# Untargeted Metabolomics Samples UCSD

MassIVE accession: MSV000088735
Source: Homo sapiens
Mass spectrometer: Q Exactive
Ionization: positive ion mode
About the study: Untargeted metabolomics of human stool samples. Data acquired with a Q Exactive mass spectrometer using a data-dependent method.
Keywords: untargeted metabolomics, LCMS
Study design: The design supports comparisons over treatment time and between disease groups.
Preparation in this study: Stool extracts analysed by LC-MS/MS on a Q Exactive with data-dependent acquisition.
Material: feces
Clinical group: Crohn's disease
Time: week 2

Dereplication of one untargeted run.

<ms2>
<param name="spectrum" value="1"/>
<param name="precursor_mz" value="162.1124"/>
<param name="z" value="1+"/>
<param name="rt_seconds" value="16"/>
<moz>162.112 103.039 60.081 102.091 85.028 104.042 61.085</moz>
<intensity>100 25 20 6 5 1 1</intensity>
<ann>"C7H16NO3+ precursor" "C4H7O3+ (C3H9N lost)" "C3H10N+" "C5H12NO+ (C2H4O2 lost)" "C4H5O2+ (C3H11NO lost)" "" ""</ann>
</ms2>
The ion is C7H16NO3+. Estimated probability 1.00.

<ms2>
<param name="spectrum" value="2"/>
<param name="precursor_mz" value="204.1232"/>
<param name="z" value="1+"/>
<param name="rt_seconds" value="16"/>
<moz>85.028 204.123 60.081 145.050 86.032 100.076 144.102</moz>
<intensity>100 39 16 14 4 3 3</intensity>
<ann>"C4H5O2+ acylcarnitine marker" "C9H18NO4+ precursor" "C3H10N+ protonated trimethylamine" "C6H9O4+ from *CC(CC(=O)O)OC(C)=O" "" "" "C7H14NO2+ (C2H4O2 lost)"</ann>
</ms2>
[M]+ of Acetylcarnitine (C9H18NO4); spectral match. CC(=O)OC(CC(=O)O)C[N+](C)(C)C In shorthand, CAR 2:0. (Lipids and lipid-like molecules / Fatty Acyls)

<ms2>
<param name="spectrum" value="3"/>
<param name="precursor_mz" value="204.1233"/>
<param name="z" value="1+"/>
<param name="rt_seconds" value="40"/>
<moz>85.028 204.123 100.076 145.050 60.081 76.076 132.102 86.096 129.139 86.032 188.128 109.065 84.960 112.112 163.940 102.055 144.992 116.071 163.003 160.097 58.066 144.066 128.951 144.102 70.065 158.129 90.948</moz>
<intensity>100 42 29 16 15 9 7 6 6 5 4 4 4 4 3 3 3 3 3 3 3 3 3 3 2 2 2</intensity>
<ann>"C4H5O2+" "C9H18NO4+ precursor" "C5H10NO+" "C6H9O4+ (C3H9N lost)" "C3H10N+" "C3H10NO+" "C6H14NO2+ (C3H4O2 lost)" "C5H12N+" "" "" "" "" "" "" "" "" "" "" "" "" "" "" "" "" "" "" ""</ann>
</ms2>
The ion is C9H18NO4+. Estimated probability 1.00.

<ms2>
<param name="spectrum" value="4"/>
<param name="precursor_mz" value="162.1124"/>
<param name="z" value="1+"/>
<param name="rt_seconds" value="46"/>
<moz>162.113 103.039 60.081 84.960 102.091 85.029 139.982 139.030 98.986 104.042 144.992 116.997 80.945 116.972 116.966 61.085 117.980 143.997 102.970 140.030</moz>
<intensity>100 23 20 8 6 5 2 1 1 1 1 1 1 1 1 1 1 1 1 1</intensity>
<ann>"C7H16NO3+ precursor" "C4H7O3+ (C3H9N lost)" "C3H10N+" "" "C5H12NO+ (C2H4O2 lost)" "C4H5O2+ (C3H11NO lost)" "" "" "" "" "" "" "" "" "" "" "" "" "" ""</ann>
</ms2>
The ion is C7H16NO3+. Class: Organonitrogen compounds. Estimated probability 1.00.

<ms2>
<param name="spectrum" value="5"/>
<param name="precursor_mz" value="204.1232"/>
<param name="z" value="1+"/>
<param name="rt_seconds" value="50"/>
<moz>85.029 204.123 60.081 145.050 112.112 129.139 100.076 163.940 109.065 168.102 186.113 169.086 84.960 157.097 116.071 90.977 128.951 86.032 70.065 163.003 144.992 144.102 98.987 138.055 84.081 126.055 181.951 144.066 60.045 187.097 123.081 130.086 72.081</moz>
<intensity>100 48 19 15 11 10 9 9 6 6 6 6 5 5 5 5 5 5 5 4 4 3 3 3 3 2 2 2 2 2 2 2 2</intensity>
<ann>"C4H5O2+" "C9H18NO4+ precursor" "C3H10N+" "C6H9O4+ (C3H9N lost)" "C7H14N+ (C2H4O4 lost)" "" "C5H10NO+" "" "C7H9O+ (C2H9NO3 lost)" "C9H14NO2+ (2 H2O lost)" "C9H16NO3+ (H2O lost)" "C9H13O3+ (H2O + NH3 lost)" "" "" "C5H10NO2+ (C4H8O2 lost)" "" "" "" "C4H8N+" "" "" "" "" "" "" "" "" "" "" "" "" "" ""</ann>
</ms2>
The ion is C9H18NO4+. Estimated probability 1.00.

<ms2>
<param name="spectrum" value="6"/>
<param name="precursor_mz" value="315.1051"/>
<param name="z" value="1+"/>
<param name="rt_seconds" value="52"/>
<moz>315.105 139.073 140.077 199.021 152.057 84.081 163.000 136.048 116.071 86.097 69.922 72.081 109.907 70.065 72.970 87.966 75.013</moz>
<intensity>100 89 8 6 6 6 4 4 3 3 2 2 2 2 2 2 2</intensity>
<ann>"C12H20NaO8+ precursor" "C6H12NaO2+" "" "C6H8NaO6+" "" "" "" "" "" "" "" "" "" "" "" "" ""</ann>
</ms2>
C12H20NaO8+; most likely C12H20O8 as [M+Na]+. No structure assigned. Another ion of the same compound would help confirm this. Estimated probability 0.92.

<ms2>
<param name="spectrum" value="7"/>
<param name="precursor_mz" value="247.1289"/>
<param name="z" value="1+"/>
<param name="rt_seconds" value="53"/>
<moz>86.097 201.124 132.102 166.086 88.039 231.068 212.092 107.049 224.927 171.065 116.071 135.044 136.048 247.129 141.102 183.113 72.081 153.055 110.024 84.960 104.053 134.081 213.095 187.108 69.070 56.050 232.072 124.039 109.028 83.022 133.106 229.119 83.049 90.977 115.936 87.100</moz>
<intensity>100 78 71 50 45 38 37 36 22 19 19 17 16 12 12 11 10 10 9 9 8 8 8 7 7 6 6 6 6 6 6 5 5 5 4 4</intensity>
<ann>"C5H12N+" "C9H17N2O3+ (CH2O2 lost)" "C6H14NO2+" "C9H12NO2+ (CH7NO3 lost)" "C3H6NO2+" "" "C10H14NO4+ (H2O + NH3 lost)" "C7H7O+" "" "C8H11O4+ (C2H8N2O lost)" "C5H10NO2+" "C8H7O2+" "" "C10H19N2O5+ precursor" "C7H13N2O+" "C9H15N2O2+ (CH2O2 + H2O lost)" "C4H10N+" "C8H9O3+ (C2H10N2O2 lost)" "C5H4NO2+" "" "" "C5H12NO3+" "" "C8H15N2O3+ (C2H4O2 lost)" "C5H9+" "C3H6N+" "" "C6H6NO2+" "C6H5O2+" "" "" "C10H17N2O4+ (H2O lost)" "C5H7O+" "" "" ""</ann>
</ms2>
C10H19N2O5+; most likely C10H18N2O5 as [M+H]+. No structure assigned. Class: Carboxylic acids and derivatives. Estimated probability 0.96.
Candidates for C10H18N2O5 [M+H]+, with the chance of each: 0.09 Asp-Ile, CCC(C)C(NC(=O)C(N)CC(=O)O)C(=O)O; 0.04 aspartylleucine, CC(C)CC(NC(=O)C(N)CC(=O)O)C(=O)O; 0.87 not listed

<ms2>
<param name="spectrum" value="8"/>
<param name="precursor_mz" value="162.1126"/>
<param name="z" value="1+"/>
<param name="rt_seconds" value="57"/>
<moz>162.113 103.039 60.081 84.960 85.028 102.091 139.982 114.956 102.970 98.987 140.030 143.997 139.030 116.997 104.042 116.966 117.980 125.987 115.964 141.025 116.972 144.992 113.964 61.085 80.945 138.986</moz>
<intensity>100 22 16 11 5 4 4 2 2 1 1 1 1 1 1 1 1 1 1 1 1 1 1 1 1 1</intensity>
<ann>"C7H16NO3+ precursor" "C4H7O3+ (C3H9N lost)" "C3H10N+" "" "C4H5O2+ (C3H11NO lost)" "C5H12NO+ (C2H4O2 lost)" "" "" "" "" "" "" "" "" "" "" "" "" "" "" "" "" "" "" "" ""</ann>
</ms2>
The ion is C7H16NO3+. Class: Organonitrogen compounds. Estimated probability 1.00.

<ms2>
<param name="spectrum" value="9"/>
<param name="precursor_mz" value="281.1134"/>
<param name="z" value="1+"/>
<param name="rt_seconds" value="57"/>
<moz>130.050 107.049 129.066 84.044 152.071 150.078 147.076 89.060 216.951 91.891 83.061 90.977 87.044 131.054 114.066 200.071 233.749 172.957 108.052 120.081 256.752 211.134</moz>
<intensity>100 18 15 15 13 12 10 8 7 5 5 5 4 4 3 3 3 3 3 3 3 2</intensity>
<ann>"C5H8NO3+" "C7H7O+" "C5H9N2O2+" "C4H6NO+" "C8H10NO2+" "" "C5H11N2O3+" "" "" "" "C4H7N2+" "" "" "" "" "" "" "" "" "" "" ""</ann>
</ms2>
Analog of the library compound (NC(=O)CCC(NC(=O)CCc1ccccc1)C(=O)O); mass difference +1.9793, +O -CH2. That gives C13H16N2O5 ([M+H]+). The link is tentative.

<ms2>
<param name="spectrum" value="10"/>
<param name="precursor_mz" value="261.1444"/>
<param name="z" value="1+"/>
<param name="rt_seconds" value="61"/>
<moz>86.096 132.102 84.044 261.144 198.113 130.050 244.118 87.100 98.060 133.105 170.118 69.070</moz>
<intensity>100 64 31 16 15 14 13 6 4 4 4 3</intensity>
<ann>"C5H12N+" "C6H14NO2+" "C4H6NO+" "C11H21N2O5+ precursor" "C10H16NO3+ (CH5NO2 lost)" "C5H8NO3+" "C11H18NO5+ (NH3 lost)" "" "" "" "C9H16NO2+ (C2H5NO3 lost)" ""</ann>
</ms2>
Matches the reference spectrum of gamma-Glutamylleucine. Formula C11H20N2O5, ion [M+H]+, structure CC(C)CC(NC(=O)CCC(N)C(=O)O)C(=O)O. Regioisomers cannot be ruled out by MS2. (Organic acids and derivatives / Carboxylic acids and derivatives)

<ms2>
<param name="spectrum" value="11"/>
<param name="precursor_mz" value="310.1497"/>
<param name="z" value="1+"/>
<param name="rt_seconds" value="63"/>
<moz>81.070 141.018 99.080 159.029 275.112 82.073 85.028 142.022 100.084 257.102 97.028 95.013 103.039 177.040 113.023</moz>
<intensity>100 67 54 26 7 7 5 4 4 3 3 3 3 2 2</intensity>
<ann>"C6H9+" "C6H5O4+" "C6H11O+" "C6H7O5+" "C12H19O7+ (H2O + NH3 lost)" "" "C4H5O2+" "" "" "" "" "" "" "" ""</ann>
</ms2>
C12H24NO8+; most likely C12H20O8 as [M+NH4]+. No structure assigned. Estimated probability 0.99.
Candidates for C12H20O8 [M+NH4]+, with the chance of each: 0.10 O=C(O)C1OC(OC2CCCCC2O)C(O)C(O)C1O; 0.04 O=C(O)C1OC(OC2CCC(O)CC2)C(O)C(O)C1O (in silico); 0.86 not listed

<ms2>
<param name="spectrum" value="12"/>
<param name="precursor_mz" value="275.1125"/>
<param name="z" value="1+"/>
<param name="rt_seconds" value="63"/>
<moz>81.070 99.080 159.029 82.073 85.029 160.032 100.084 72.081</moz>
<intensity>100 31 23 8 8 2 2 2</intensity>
<ann>"C6H9+" "C6H11O+" "C6H7O5+" "" "C4H5O2+" "" "" ""</ann>
</ms2>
C12H19O7+; most likely C12H18O7 as [M+H]+. No structure assigned. Estimated probability 0.84.
Candidates for C12H18O7 [M+H]+, with the chance of each: 0.15 O=C1OC(C(O)CO)C(OC2CCCCC2O)C1=O; 0.85 not listed

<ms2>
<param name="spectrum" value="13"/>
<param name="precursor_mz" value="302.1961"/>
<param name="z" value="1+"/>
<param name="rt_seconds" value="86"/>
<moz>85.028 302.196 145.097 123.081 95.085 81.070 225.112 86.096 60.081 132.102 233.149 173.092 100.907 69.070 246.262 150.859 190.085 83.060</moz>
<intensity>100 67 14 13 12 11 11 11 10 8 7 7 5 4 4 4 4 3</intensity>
<ann>"C4H5O2+" "C15H28NO5+ precursor" "" "C8H11O+" "C7H11+" "C6H9+" "C12H17O4+ (C3H11NO lost)" "C5H12N+" "C3H10N+" "C6H14NO2+" "" "" "" "C5H9+" "" "" "" ""</ann>
</ms2>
Lipid: CAR 8:1;O (C15H27NO5, [M+H]+). The places of the oxygens and of any double bond are not determined.

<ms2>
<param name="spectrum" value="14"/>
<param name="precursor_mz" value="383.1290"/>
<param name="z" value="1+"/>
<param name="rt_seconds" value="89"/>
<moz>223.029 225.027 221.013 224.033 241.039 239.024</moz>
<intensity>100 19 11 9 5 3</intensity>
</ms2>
Not annotated.

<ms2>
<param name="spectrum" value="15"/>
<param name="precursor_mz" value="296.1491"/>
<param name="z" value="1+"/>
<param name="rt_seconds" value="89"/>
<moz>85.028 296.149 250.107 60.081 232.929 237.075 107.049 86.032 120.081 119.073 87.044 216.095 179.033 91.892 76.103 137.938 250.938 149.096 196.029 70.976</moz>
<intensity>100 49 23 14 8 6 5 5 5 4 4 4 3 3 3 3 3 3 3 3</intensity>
<ann>"C4H5O2+" "C15H22NO5+ precursor" "C13H16NO4+ (C2H6O lost)" "C3H10N+" "" "C12H13O5+ (C3H9N lost)" "C7H7O+" "" "C8H10N+" "" "" "" "" "" "" "" "" "" "" ""</ann>
</ms2>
The ion is C15H22NO5+. Class: Fatty Acyls. Estimated probability 1.00.
Candidates for C15H21NO5 [M+H]+, with the chance of each: 0.28 4-hydroxyphenylacetoylcarnitine, C[N+](C)(C)CC(CC(=O)[O-])OC(=O)Cc1ccc(O)cc1; 0.03 C[N+](C)(C)CC(CC(=O)[O-])OC(=O)Cc1cccc(O)c1 (in silico); 0.69 not listed

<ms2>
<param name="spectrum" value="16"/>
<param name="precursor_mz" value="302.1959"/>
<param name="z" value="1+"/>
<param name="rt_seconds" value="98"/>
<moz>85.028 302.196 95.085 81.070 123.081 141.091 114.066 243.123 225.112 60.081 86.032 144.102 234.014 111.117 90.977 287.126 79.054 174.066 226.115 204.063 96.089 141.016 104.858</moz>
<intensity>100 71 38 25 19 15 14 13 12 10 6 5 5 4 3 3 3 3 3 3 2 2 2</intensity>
<ann>"C4H5O2+" "C15H28NO5+ precursor" "C7H11+" "C6H9+" "C8H11O+" "C8H13O2+" "" "C12H19O5+ (C3H9N lost)" "C12H17O4+ (C3H11NO lost)" "C3H10N+" "" "C7H14NO2+" "" "" "" "" "" "" "" "" "" "" ""</ann>
</ms2>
[M+H]+ of CAR 8:1;O, C15H27NO5 (rule-based lipid annotation).

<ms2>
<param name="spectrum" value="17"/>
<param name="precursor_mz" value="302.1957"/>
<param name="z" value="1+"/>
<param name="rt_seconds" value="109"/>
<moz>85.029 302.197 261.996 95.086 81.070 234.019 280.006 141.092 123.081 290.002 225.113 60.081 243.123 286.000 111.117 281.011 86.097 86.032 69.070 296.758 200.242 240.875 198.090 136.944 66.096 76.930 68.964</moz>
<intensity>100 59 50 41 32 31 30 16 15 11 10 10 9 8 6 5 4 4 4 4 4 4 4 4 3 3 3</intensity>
<ann>"C4H5O2+" "C15H28NO5+ precursor" "" "C7H11+" "C6H9+" "" "" "C8H13O2+" "C8H11O+" "" "C12H17O4+ (C3H11NO lost)" "C3H10N+" "C12H19O5+ (C3H9N lost)" "" "C8H15+" "" "C5H12N+" "" "C5H9+" "" "" "" "" "" "" "" ""</ann>
</ms2>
Lipid: CAR 8:1;O (C15H27NO5, [M+H]+). The places of the oxygens and of any double bond are not determined.

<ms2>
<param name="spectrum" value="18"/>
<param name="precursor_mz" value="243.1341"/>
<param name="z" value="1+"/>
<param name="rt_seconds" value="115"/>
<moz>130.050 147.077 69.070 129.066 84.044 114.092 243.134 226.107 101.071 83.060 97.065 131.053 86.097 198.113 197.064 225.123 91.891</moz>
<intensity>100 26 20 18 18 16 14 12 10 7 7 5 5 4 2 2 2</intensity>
<ann>"C5H8NO3+" "C5H11N2O3+ (C6H8O lost)" "C5H9+" "C5H9N2O2+" "C4H6NO+" "C6H12NO+" "C11H19N2O4+ precursor" "C11H16NO4+ (NH3 lost)" "C4H9N2O+" "C4H7N2+" "C6H9O+" "" "C5H12N+" "" "" "" ""</ann>
</ms2>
C11H19N2O4+; most likely C11H18N2O4 as [M+H]+. No structure assigned. Class: Carboxylic acids and derivatives. Estimated probability 0.74.
